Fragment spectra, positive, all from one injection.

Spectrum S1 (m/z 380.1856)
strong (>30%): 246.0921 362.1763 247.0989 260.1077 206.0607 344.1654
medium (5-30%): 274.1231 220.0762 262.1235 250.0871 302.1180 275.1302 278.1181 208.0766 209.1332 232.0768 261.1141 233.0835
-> C23H26NO4+; most likely C23H25NO4 as [M+H]+. No structure assigned. tR 22.2 min.
Fragment ions: 206.0607 C14H8NO+ (loss of C9H18O3) | 208.0766 C14H10NO+ (loss of C9H16O3) | 209.1332 C16H17+ (loss of C7H9NO4) | 220.0762 C15H10NO+ (loss of C8H16O3) | 232.0768 C16H10NO+ (loss of C7H16O3) | 233.0835 C16H11NO+• | 246.0921 C17H12NO+ (loss of C6H14O3) | 247.0989 C17H13NO+• | 250.0871 C16H12NO2+ (loss of C7H14O2) | 260.1077 C18H14NO+ (loss of C5H12O3) | 262.1235 C18H16NO+ (loss of C5H10O3) | 274.1231 C19H16NO+ (loss of C4H10O3) | 275.1302 C19H17NO+• | 278.1181 C18H16NO2+ (loss of C5H10O2) | 302.1180 C20H16NO2+ (loss of C3H10O2) | 344.1654 C23H22NO2+ (loss of 2 H2O) | 362.1763 C23H24NO3+ (loss of H2O)

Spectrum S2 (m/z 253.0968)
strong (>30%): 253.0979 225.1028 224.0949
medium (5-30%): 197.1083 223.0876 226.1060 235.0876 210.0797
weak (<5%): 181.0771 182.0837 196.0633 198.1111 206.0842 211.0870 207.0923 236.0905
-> C15H13N2O2+; most likely C15H12N2O2 as [M+H]+. No structure assigned. tR 22.5 min.
Fragment ions: 197.1083 C13H13N2+ (loss of C2O2) | 223.0876 C14H11N2O+ (loss of CH2O) | 224.0949 C14H12N2O+• | 225.1028 C14H13N2O+ (loss of CO) | 235.0876 C15H11N2O+ (loss of H2O) | 253.0979 C15H13N2O2+ precursor

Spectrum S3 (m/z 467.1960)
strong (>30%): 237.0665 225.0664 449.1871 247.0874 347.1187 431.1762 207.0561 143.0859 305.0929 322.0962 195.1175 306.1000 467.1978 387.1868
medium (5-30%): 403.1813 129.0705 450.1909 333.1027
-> Level 4: C29H26N2O4 | [M+H]+. tR 21.7 min.
Fragment ions: 129.0705 C10H9+ | 143.0859 C11H11+ | 195.1175 C15H15+ | 207.0561 C13H7N2O+ | 225.0664 C13H9N2O2+ | 237.0665 C14H9N2O2+ | 247.0874 C16H11N2O+ | 305.0929 C18H13N2O3+ (loss of C11H14O) | 306.1000 C18H14N2O3+• | 322.0962 C18H14N2O4+• | 333.1027 C23H13N2O+ (loss of C6H14O3) | 347.1187 C24H15N2O+ (loss of C5H12O3) | 387.1868 C28H23N2+ (loss of CH4O4) | 403.1813 C28H23N2O+ (loss of CH2O2 + H2O) | 431.1762 C29H23N2O2+ (loss of 2 H2O) | 449.1871 C29H25N2O3+ (loss of H2O) | 467.1978 C29H27N2O4+ precursor

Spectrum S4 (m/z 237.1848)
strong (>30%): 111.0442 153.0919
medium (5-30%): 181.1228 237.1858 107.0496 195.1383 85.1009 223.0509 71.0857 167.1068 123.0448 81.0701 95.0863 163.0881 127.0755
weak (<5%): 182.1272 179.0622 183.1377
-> C15H25O2+; most likely C15H24O2 as [M+H]+. No structure assigned. tR 22.1 min.
Fragment ions: 71.0857 C5H11+ (loss of C10H14O2) | 81.0701 C6H9+ (loss of C9H16O2) | 85.1009 C6H13+ (loss of C9H12O2) | 95.0863 C7H11+ (loss of C8H14O2) | 107.0496 C7H7O+ (loss of C8H18O) | 111.0442 C6H7O2+ (loss of C9H18) | 123.0448 C7H7O2+ (loss of C8H18) | 127.0755 C7H11O2+ (loss of C8H14) | 153.0919 C9H13O2+ (loss of C6H12) | 167.1068 C10H15O2+ (loss of C5H10) | 181.1228 C11H17O2+ (loss of C4H8) | 183.1377 C11H19O2+ (loss of C4H6) | 195.1383 C12H19O2+ (loss of C3H6) | 237.1858 C15H25O2+ precursor

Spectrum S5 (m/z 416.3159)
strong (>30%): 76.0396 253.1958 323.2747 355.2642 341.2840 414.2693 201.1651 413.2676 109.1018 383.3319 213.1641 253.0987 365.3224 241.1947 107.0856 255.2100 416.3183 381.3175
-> The ion is C26H42NO3+. tR 21.7 min.
Candidates for C26H43NO4 [M+H-H2O]+, with the chance of each: Glycolithocholic acid, CC(CCC(=O)NCC(=O)O)C1CCC2C3CCC4CC(O)CCC4(C)C3CCC12C: 0.10 | something else: 0.90
Fragment ions: 76.0396 C2H6NO2+ | 107.0856 C8H11+ | 109.1018 C8H13+ | 201.1651 C15H21+ | 213.1641 C16H21+ | 241.1947 C18H25+ (loss of C8H17NO3) | 253.1958 C19H25+ (loss of C7H17NO3) | 323.2747 C24H35+ (loss of C2H7NO3) | 341.2840 C24H37O+ (loss of C2H5NO2) | 355.2642 C24H35O2+ (loss of C2H7NO) | 416.3183 C26H42NO3+ precursor

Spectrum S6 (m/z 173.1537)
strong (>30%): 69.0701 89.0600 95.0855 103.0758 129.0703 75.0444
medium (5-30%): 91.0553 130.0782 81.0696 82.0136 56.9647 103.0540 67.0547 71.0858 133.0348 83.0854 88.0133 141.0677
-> The ion is C10H21O2+. tR 21.9 min.
Fragment ions: 67.0547 C5H7+ (loss of C5H14O2) | 69.0701 C5H9+ (loss of C5H12O2) | 71.0858 C5H11+ (loss of C5H10O2) | 75.0444 C3H7O2+ (loss of C7H14) | 81.0696 C6H9+ (loss of C4H12O2) | 83.0854 C6H11+ (loss of C4H10O2) | 95.0855 C7H11+ (loss of C3H10O2) | 103.0758 C5H11O2+ (loss of C5H10)

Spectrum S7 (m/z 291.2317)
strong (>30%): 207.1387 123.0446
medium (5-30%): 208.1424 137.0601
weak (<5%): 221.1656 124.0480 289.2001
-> The ion is C19H31O2+. tR 22.5 min.
Fragment ions: 123.0446 C7H7O2+ (loss of C12H24) | 137.0601 C8H9O2+ (loss of C11H22) | 207.1387 C13H19O2+ (loss of C6H12)

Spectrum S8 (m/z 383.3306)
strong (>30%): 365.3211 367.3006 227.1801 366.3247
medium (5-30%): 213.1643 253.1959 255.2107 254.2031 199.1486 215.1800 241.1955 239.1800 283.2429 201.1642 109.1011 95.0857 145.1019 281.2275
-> The ion is C27H43O+. Class: Steroids and steroid derivatives. tR 21.8 min.
Fragment ions: 95.0857 C7H11+ | 109.1011 C8H13+ | 145.1019 C11H13+ | 199.1486 C15H19+ (loss of C12H24O) | 201.1642 C15H21+ (loss of C12H22O) | 213.1643 C16H21+ (loss of C11H22O) | 215.1800 C16H23+ (loss of C11H20O) | 227.1801 C17H23+ (loss of C10H20O) | 239.1800 C18H23+ (loss of C9H20O) | 241.1955 C18H25+ (loss of C9H18O) | 253.1959 C19H25+ (loss of C8H18O) | 254.2031 C19H26+• | 255.2107 C19H27+ (loss of C8H16O) | 281.2275 C21H29+ (loss of C6H14O) | 283.2429 C21H31+ (loss of C6H12O) | 365.3211 C27H41+ (loss of H2O) | 367.3006 C26H39O+ (loss of CH4)

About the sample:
Organism: Pseudomonas aurantiaca
MS platform: maXis
Preparation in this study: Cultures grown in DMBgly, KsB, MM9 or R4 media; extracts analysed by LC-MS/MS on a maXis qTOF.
This injection: medium: KsB; strain: PB-St2
Title: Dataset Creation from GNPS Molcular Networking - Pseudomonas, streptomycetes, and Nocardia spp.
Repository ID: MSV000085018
